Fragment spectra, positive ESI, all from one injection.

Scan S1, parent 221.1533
# LARGE [>50%]
161.1326 [C12H17+ (C2H4O2 lost)] 203.1797 221.1535 [precursor]
# MEDIUM [15-50%]
81.0702 [C6H9+] 93.0701 [C7H9+] 95.0855 [C7H11+] 105.0699 [C8H9+] 107.0856 [C8H11+] 109.1014 [C8H13+] 119.0856 [C9H11+] 121.1011 [C9H13+] 133.1012 [C10H13+ (C4H8O2 lost)] 147.1170 [C11H15+ (C3H6O2 lost)] 163.1484 [C12H19+ (C2H2O2 lost)] 166.0863 175.1484 [C13H19+ (CH2O2 lost)] 185.1333 [C14H17+ (2 H2O lost)] 203.1434 [C14H19O+ (H2O lost)]
-> Composition C14H21O2+; not identified further. Retention time: 4.7 min.

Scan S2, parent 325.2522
# LARGE [>50%]
325.2527 [precursor]
# MEDIUM [15-50%]
147.1170 [C11H15+] 161.1328 [C12H17+] 307.2417 [C23H31+ (H2O lost)]
# SMALL [<15%]
81.0700 [C6H9+] 95.0855 [C7H11+] 105.0701 [C8H9+] 107.0857 [C8H11+] 109.1013 [C8H13+] 119.0855 [C9H11+] 145.1015 [C11H13+] 149.1327 [C11H17+] 159.1171 [C12H15+] 185.1322 [C14H17+] 197.1325 [C15H17+] 199.1482 [C15H19+] 211.1483 [C16H19+] 213.1638 [C16H21+]
-> Composition C23H33O+; not identified further. Retention time: 4.7 min.
Possible structures (probability): CC12CCC(O)CC1CCC1C2CCC23CC4CC4C(=O)C2CCC13 as [M+H-H2O]+ 9%; CC12CCC3C(C(=O)CC4CCCCC43C)C1CCC2CCCC(=O)O as [M+H-2H2O]+ 4%; something else 87%

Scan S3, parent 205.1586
# LARGE [>50%]
105.0700 [C8H9+] 145.1014 [C11H13+ (C3H8O lost)] 159.1172 [C12H15+ (C2H6O lost)] 187.1482 [C14H19+ (H2O lost)] 205.1591 [precursor]
# MEDIUM [15-50%]
81.0703 [C6H9+] 91.0544 [C7H7+] 93.0700 [C7H9+] 95.0855 [C7H11+] 107.0856 [C8H11+ (C6H10O lost)] 117.0701 [C9H9+ (C5H12O lost)] 119.0857 [C9H11+ (C5H10O lost)] 121.1015 [C9H13+ (C5H8O lost)] 131.0857 [C10H11+ (C4H10O lost)] 133.1013 [C10H13+ (C4H8O lost)] 147.1170 [C11H15+ (C3H6O lost)] 161.1330 [C12H17+ (C2H4O lost)] 177.1638 [C13H21+ (CO lost)]
-> Composition C14H21O+; not identified further. Retention time: 4.7 min.

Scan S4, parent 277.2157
# LARGE [>50%]
135.1169 [C10H15+] 277.2168 [precursor]
# MEDIUM [15-50%]
79.0544 [C6H7+] 81.0701 [C6H9+] 93.0700 [C7H9+] 95.0857 [C7H11+] 107.0856 [C8H11+] 109.1013 [C8H13+] 121.1014 [C9H13+] 149.1328 [C11H17+]
# SMALL [<15%]
67.0547 [C5H7+] 105.0700 [C8H9+] 119.0856 [C9H11+] 133.1015 [C10H13+] 147.1171 [C11H15+] 159.1176 [C12H15+] 161.1328 [C12H17+] 259.2065 [C18H27O+ (H2O lost)]
-> Composition C18H29O2+; not identified further. Likely class: Fatty Acyls. Retention time: 4.7 min.

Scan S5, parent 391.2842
# LARGE [>50%]
355.2641 [C24H35O2+ (2 H2O lost)]
# MEDIUM [15-50%]
81.0701 [C6H9+] 95.0857 [C7H11+] 105.0702 [C8H9+] 107.0857 [C8H11+] 121.1015 [C9H13+] 133.1014 [C10H13+] 135.1167 [C10H15+] 145.1011 [C11H13+] 147.1174 [C11H15+] 159.1171 [C12H15+] 161.1323 [C12H17+] 173.1326 [C13H17+] 199.1486 [C15H19+] 337.2539 [C24H33O+ (3 H2O lost)] 373.2753 [C24H37O3+ (H2O lost)]
# SMALL [<15%]
187.1478 [C14H19+] 213.1642 [C16H21+]
-> Composition C24H39O4+; not identified further. Likely class: Steroids and steroid derivatives. Retention time: 4.7 min.

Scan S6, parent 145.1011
# LARGE [>50%]
145.1013 [precursor]
# MEDIUM [15-50%]
117.0700 [C9H9+ (C2H4 lost)] 122.0193
# SMALL [<15%]
91.0543 [C7H7+ (C4H6 lost)] 97.0079 103.9555 105.0700 [C8H9+ (C3H4 lost)] 115.0545 [C9H7+ (C2H6 lost)] 121.9665 129.0694 [C10H9+ (CH4 lost)] 130.0779 [C10H10+•] 143.0853
-> Composition C11H13+; not identified further. May be an in-source fragment of S3. Retention time: 4.7 min.

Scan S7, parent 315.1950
# LARGE [>50%]
187.0756 [C12H11O2+] 269.1902 [C19H25O+ (CH2O2 lost)] 315.1958 [precursor]
# MEDIUM [15-50%]
95.0855 [C7H11+] 107.0855 [C8H11+] 149.0961 [C10H13O+] 187.1117 [C13H15O+] 227.1440 [C16H19O+ (C4H8O2 lost)] 297.1844 [C20H25O2+ (H2O lost)]
# SMALL [<15%]
81.0699 [C6H9+] 105.0696 [C8H9+] 119.0857 [C9H11+] 147.1170 [C11H15+] 158.1178 161.0960 [C11H13O+] 173.1324 [C13H17+] 213.1281 [C15H17O+] 251.1806 [C19H23+ (CH2O2 + H2O lost)]
-> Composition C20H27O3+; not identified further. Retention time: 4.7 min.

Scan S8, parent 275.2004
# LARGE [>50%]
275.2006 [precursor]
# MEDIUM [15-50%]
91.0544 [C7H7+] 105.0701 [C8H9+] 119.0856 [C9H11+] 133.1014 [C10H13+] 147.1169 [C11H15+]
# SMALL [<15%]
67.0547 [C5H7+] 79.0544 [C6H7+] 81.0702 [C6H9+] 93.0701 [C7H9+] 95.0857 [C7H11+] 107.0857 [C8H11+] 121.1011 [C9H13+] 131.0858 [C10H11+] 145.1016 [C11H13+] 149.0963 [C10H13O+] 159.1168 [C12H15+] 257.1907 [C18H25O+ (H2O lost)]
-> Composition C18H27O2+; not identified further. Likely class: Fatty Acyls. Retention time: 4.7 min.

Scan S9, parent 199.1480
# LARGE [>50%]
199.1483 [precursor]
# MEDIUM [15-50%]
74.0969 143.0855 [C11H11+ (C4H8 lost)] 157.1013 [C12H13+ (C3H6 lost)] 171.1172 [C13H15+ (C2H4 lost)]
# SMALL [<15%]
50.9973 89.0265 100.0756 105.0699 [C8H9+ (C7H10 lost)] 119.0860 [C9H11+ (C6H8 lost)] 129.0700 [C10H9+ (C5H10 lost)] 131.0857 [C10H11+ (C5H8 lost)] 142.0783 156.0938 158.1098 184.1242
-> Composition C15H19+; not identified further. May be an in-source fragment. Retention time: 4.8 min.

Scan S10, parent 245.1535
# LARGE [>50%]
157.1014 [C12H13+ (C4H8O2 lost)] 199.1482 [C15H19+ (CH2O2 lost)] 245.1542 [precursor]
# MEDIUM [15-50%]
143.0859 [C11H11+] 145.1013 [C11H13+] 159.1172 [C12H15+ (C4H6O2 lost)] 171.1158 185.1326 [C14H17+ (C2H4O2 lost)]
# SMALL [<15%]
95.0855 [C7H11+] 105.0702 [C8H9+] 119.0855 [C9H11+] 131.0853 [C10H11+] 147.1166 [C11H15+ (C5H6O2 lost)] 158.1089 [C12H14+•] 182.1355 183.1170 [C14H15+ (C2H6O2 lost)] 217.1601 227.1435 [C16H19O+ (H2O lost)]
-> Composition C16H21O2+; not identified further. Retention time: 4.8 min.

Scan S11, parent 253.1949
# LARGE [>50%]
253.1952 [precursor]
# MEDIUM [15-50%]
238.1716 [C18H22+•]
# SMALL [<15%]
81.0700 [C6H9+] 95.0858 [C7H11+] 105.0701 [C8H9+] 109.1014 [C8H13+] 131.0856 [C10H11+] 143.0854 [C11H11+] 155.0854 [C12H11+ (C7H14 lost)] 157.1014 [C12H13+ (C7H12 lost)] 159.1169 [C12H15+ (C7H10 lost)] 169.1010 [C13H13+ (C6H12 lost)] 171.1169 [C13H15+ (C6H10 lost)] 183.1170 [C14H15+ (C5H10 lost)] 197.1326 [C15H17+ (C4H8 lost)] 211.1484 [C16H19+ (C3H6 lost)] 223.1481 [C17H19+ (C2H6 lost)] 225.1647 [C17H21+ (C2H4 lost)]
-> Composition C19H25+; not identified further. Retention time: 4.8 min.

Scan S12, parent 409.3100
# LARGE [>50%]
81.0702 [C6H9+] 95.0855 [C7H11+] 157.1012 [C12H13+] 159.1172 [C12H15+] 161.1329 [C12H17+] 199.1483 [C15H19+] 409.3084 [precursor]
# MEDIUM [15-50%]
105.0700 [C8H9+] 107.0855 [C8H11+] 109.1013 [C8H13+] 121.1012 [C9H13+] 131.0858 [C10H11+] 133.1015 [C10H13+] 145.1013 [C11H13+] 147.1170 [C11H15+] 173.1320 [C13H17+] 187.1484 [C14H19+] 213.1637 [C16H21+]
-> Composition C28H41O2+; not identified further. Retention time: 4.8 min.

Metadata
Organism: Mus musculus
Instrument: Q Exactive
Time: day -1
Setting: normal light:dark cycle
Strain: C57BL/6N
Latitude and longitude as deposited: 40.10 N, 107.25 W
Social defeat: SD
Treatment: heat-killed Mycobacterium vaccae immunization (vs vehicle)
Material: feces
Method: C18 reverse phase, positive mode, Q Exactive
Dataset: ONR Primary - Stool
